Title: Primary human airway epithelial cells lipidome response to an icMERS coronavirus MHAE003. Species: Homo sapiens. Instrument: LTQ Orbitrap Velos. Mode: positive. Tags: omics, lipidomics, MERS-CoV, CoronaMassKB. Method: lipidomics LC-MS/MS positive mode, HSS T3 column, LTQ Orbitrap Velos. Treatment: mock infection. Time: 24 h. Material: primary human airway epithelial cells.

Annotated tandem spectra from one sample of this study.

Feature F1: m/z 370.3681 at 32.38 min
370.368:0.456 <C23H48NO2+ precursor>,340.357:1.000 <C22H46NO+ loss of CH2O>,324.326:0.103 <C21H42NO+ loss of C2H6O>,322.347:0.094 <C22H44N+ loss of CH4O2>,285.279:0.029,282.315:0.024,116.107:0.042 <C6H14NO+>
ID: Ion C23H48NO2+, likely [M+H]+ of C23H47NO2; structure open. (p = 0.78)

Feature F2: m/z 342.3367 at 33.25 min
342.337:1.000 <C21H44NO2+ precursor>,324.326:0.284 <C21H42NO+ loss of H2O>,314.342:0.617 <C20H44NO+ loss of CO>,312.327:0.016,296.332:0.017,272.295:0.017
ID: Ion C21H44NO2+, likely [M+H]+ of C21H43NO2; structure open. (p = 0.89)

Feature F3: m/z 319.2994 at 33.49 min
319.300:1.000 <C22H39O+ precursor>,301.289:0.118 <C22H37+ loss of H2O>,263.237:0.024 <C18H31O+ loss of C4H8>,249.221:0.021,235.206:0.019 <C16H27O+ loss of C6H12>,221.189:0.013,205.195:0.011 <C15H25+>,189.163:0.012 <C14H21+>,179.180:0.014 <C13H23+>,175.148:0.019 <C13H19+>,165.164:0.028 <C12H21+>,163.148:0.014 <C12H19+>,161.133:0.018 <C12H17+>,151.148:0.046 <C11H19+>,149.133:0.030 <C11H17+>,147.117:0.017 <C11H15+>,137.132:0.072 <C10H17+>,135.117:0.045 <C10H15+>,133.101:0.020 <C10H13+>,123.117:0.117 <C9H15+>,121.101:0.043 <C9H13+>,119.086:0.010 <C9H11+>,111.117:0.015 <C8H15+>,109.101:0.155 <C8H13+>,107.086:0.021 <C8H11+>,97.101:0.025 <C7H13+>,95.086:0.169 <C7H11+>,93.070:0.015 <C7H9+>
ID: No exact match. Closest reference: FA 18:2 ([M+H-H2O]+ 263.2369), shifted by +56.0626 (+C4H8). (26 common, 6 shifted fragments) Ion formula C22H39O+. Most simply C4H8 more (longer chain), position undetermined. The link is tentative.

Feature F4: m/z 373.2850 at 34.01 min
373.283:0.290 <C23H37N2O2+ precursor>,275.212:1.000 <C17H27N2O+ loss of C6H10O>,235.180:0.115 <C14H23N2O+>
ID: Ion C23H37N2O2+, likely [M+H]+ of C23H36N2O2; structure open. (p = 0.91)

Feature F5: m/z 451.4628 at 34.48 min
451.462:1.000 <C29H59N2O+ precursor>,434.435:0.183 <C29H56NO+ loss of NH3>,433.406:0.014,378.373:0.178 <C25H48NO+ loss of C4H11N>,312.326:0.043 <C20H42NO+>,169.133:0.008,149.060:0.010,140.143:0.025 <C9H18N+>,137.132:0.007,135.080:0.011,123.117:0.301 <C9H15+>,111.117:0.008,109.101:0.012 <C8H13+>,97.101:0.007,95.086:0.010
ID: Ion C29H59N2O+, likely [M+H]+ of C29H58N2O; structure open. (p = 0.89).
Chance of each structure for C29H58N2O [M+H]+: CCCCCCCCCCCCCCCCCCCC(=O)NC1CC(C)(C)NC(C)(C)C1 (in silico): 19%; something else: 81%

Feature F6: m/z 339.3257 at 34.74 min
321.314:0.288 <C22H41O+ loss of H2O>,303.305:0.224 <C22H39+ loss of 2 H2O>,283.206:0.270,283.165:0.063,267.267:0.100 <C18H35O+ loss of C4H8O>,265.252:0.069 <C18H33O+ loss of C4H10O>,247.241:0.081,211.205:0.066 <C14H27O+>,163.148:0.088 <C12H19+>,151.148:0.147 <C11H19+>,149.132:0.225 <C11H17+>,139.111:0.069 <C9H15O+>,137.132:0.206 <C10H17+>,135.117:0.337 <C10H15+>,125.133:0.098 <C9H17+>,125.096:0.072 <C8H13O+>,123.117:0.470 <C9H15+>,121.101:0.375 <C9H13+>,113.096:0.067 <C7H13O+>,111.117:0.326 <C8H15+>,111.081:0.106 <C7H11O+>,109.101:0.786 <C8H13+>,107.085:0.141 <C8H11+>,99.080:0.079 <C6H11O+>,97.101:0.620 <C7H13+>,97.065:0.069 <C6H9O+>,95.086:1.000 <C7H11+>,93.070:0.113 <C7H9+>
ID: Ion formula C22H43O2+; adduct and structure open. (p = 0.98)

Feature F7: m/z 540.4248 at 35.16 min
540.420:0.250 <C31H58NO6+ precursor>,456.395:0.083,366.337:0.047 <C23H44NO2+>,340.321:1.000 <C21H42NO2+>,300.290:0.042 <C18H38NO2+>,283.263:0.096 <C18H35O2+>,123.117:0.233 <C9H15+>
ID: Ion C31H58NO6+, likely [M+H]+ of C31H57NO6; structure open. Class: Fatty Acyls. (p = 0.92).
Chance of each structure for C31H57NO6 [M+H]+: CCCCCCCCCCCCCCCC(=O)OCCN1C(C)(C)CC(OC(=O)CCC(=O)O)CC1(C)C (in silico): 22%; something else: 78%

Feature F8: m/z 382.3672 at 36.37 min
382.369:0.500 <C24H48NO2+ precursor>,364.358:0.081 <C24H46NO+ loss of H2O>,354.373:1.000 <C23H48NO+ loss of CO>,352.358:0.023,336.362:0.031,323.331:0.885 <C22H43O+ loss of C2H5NO>,284.295:0.065 <C18H38NO+ loss of C6H10O>,109.101:0.028,98.097:0.055 <C6H12N+>,97.101:0.026,95.086:0.037
ID: Ion C24H48NO2+, likely [M+H]+ of C24H47NO2; structure open. (p = 0.76)

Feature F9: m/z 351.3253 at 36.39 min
351.328:0.681 <C23H43O2+ precursor>,333.315:0.558 <C23H41O+ loss of H2O>,315.304:0.152 <C23H39+ loss of 2 H2O>,249.221:0.189 <C17H29O+>,225.184:0.137 <C14H25O2+>,221.189:0.142 <C15H25O+>,207.210:0.125 <C15H27+>,207.174:0.231 <C14H23O+>,197.153:0.178 <C12H21O2+>,193.158:0.172 <C13H21O+>,189.164:0.127 <C14H21+>,183.138:0.808 <C11H19O2+>,179.179:0.250 <C13H23+>,179.143:0.192 <C12H19O+>,165.164:0.230 <C12H21+>,165.127:0.259 <C11H17O+>,151.148:0.352 <C11H19+>,151.112:0.131 <C10H15O+>,141.091:0.165 <C8H13O2+>,137.132:1.000 <C10H17+>,137.096:0.172 <C9H13O+>,123.117:0.893 <C9H15+>,121.101:0.124 <C9H13+>,113.060:0.428 <C6H9O2+>,111.117:0.292 <C8H15+>,109.101:0.936 <C8H13+>,97.101:0.461 <C7H13+>,95.086:0.752 <C7H11+>
ID: Ion formula C23H43O2+; adduct and structure open. (p = 0.98)

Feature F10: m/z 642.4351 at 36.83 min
385.293:0.023,356.384:0.021,239.236:0.037,129.055:0.279 <C6H9O3+>,123.117:0.026,111.044:0.229 <C6H7O2+>,109.101:0.044 <C8H13+>,107.049:0.024,105.034:0.140 <C7H5O+>,95.086:0.068 <C7H11+>,91.054:1.000 <C7H7+>
ID: Ion C38H60NO7+, likely [M+NH4]+ of C38H56O7; structure open. (p = 0.95).
Chance of each structure for C38H56O7 [M+NH4]+: CCCCCCCCCCCCCCCCCC(=O)OCC(O)C1OC(c2ccccc2)OC2COC(c3ccccc3)OC21: 6%; CC(C)CCCCCCCCCCCCCCC(=O)OCC(O)C1OC(c2ccccc2)OC2COC(c3ccccc3)OC21: 4%; something else: 90%

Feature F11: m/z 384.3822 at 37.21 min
384.383:1.000 <C24H50NO2+ precursor>,366.372:0.147 <C24H48NO+ loss of H2O>,356.352:0.065 <C22H46NO2+ loss of C2H4>,354.373:0.122 <C23H48NO+ loss of CH2O>,342.336:0.213 <C21H44NO2+ loss of C3H6>,340.357:0.035 <C22H46NO+ loss of C2H4O>,338.342:0.059 <C22H44NO+ loss of C2H6O>,336.362:0.038 <C23H46N+ loss of CH4O2>,328.358:0.016,323.331:0.318 <C22H43O+ loss of C2H7NO>,322.346:0.027 <C22H44N+ loss of C2H6O2>,314.306:0.014,310.311:0.016,298.310:0.481 <C19H40NO+ loss of C5H10O>,296.331:0.013,296.293:0.011,282.316:0.011,114.092:0.012,111.117:0.026 <C8H15+>,109.101:0.012,103.075:0.073 <C5H11O2+>,97.101:0.035 <C7H13+>,95.086:0.012
ID: Tentative composition C24H50NO2+. (p = 0.79)

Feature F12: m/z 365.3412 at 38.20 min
365.341:0.382 <C24H45O2+ precursor>,347.330:0.261 <C24H43O+ loss of H2O>,319.336:0.177 <C23H43+ loss of CH2O2>,221.190:0.140 <C15H25O+>,197.153:0.192 <C12H21O2+>,193.195:0.169 <C14H25+>,193.158:0.158 <C13H21O+>,183.138:0.151 <C11H19O2+>,179.179:0.154 <C13H23+>,179.143:0.208 <C12H19O+>,169.122:0.187 <C10H17O2+>,165.164:0.262 <C12H21+>,165.127:0.202 <C11H17O+>,155.107:0.370 <C9H15O2+>,151.148:0.502 <C11H19+>,151.112:0.223 <C10H15O+>,141.091:0.274 <C8H13O2+>,137.132:0.630 <C10H17+>,137.096:0.366 <C9H13O+>,127.075:0.294 <C7H11O2+>,123.117:0.714 <C9H15+>,123.080:0.307 <C8H11O+>,113.060:1.000 <C6H9O2+>,111.117:0.202 <C8H15+>,111.080:0.135 <C7H11O+>,109.101:0.757 <C8H13+>,97.101:0.258 <C7H13+>,95.086:0.508 <C7H11+>
ID: Ion formula C24H45O2+; adduct and structure open. (p = 0.96)
